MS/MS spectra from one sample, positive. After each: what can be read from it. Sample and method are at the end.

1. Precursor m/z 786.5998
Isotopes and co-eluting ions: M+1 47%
<5%: 280.2631 [C18H34NO+] | 5-20%: 786.5999 [precursor] | >20%: 184.0729 [C5H15NO4P+], 264.2680 [C18H34N+], 502.4975 [C34H64NO+]
Best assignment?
[M+H]+ of PC 36:2, C44H84NO8P (rule-based lipid annotation). Observed at 16.8 min. CE 25.

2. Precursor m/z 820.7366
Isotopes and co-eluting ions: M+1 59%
5-20%: 81.0703 [C6H9+], 95.0858 [C7H11+], 97.1014 [C7H13+], 109.1013 [C8H13+], 237.2204, 603.5334 [C39H71O4+] | >20%: 521.4554 [C33H61O4+], 547.4706, 549.4867 [C35H65O4+], 575.5020 [C37H67O4+]
What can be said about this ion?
[M+NH4]+ of TG 48:2, C51H94O6 (rule-based lipid annotation). Observed at 16.9 min. CE 25.

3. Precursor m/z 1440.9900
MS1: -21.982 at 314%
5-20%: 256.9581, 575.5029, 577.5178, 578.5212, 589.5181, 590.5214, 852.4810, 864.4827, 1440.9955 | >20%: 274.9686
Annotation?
Not annotated. Observed at 16.9 min. CE 25.

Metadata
Sample origin: Homo sapiens
Acquired on: ABI Sciex 6600 TripleTOF
Strain: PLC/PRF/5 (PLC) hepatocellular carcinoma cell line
Genotype: wild type
Material: Cultured cells
This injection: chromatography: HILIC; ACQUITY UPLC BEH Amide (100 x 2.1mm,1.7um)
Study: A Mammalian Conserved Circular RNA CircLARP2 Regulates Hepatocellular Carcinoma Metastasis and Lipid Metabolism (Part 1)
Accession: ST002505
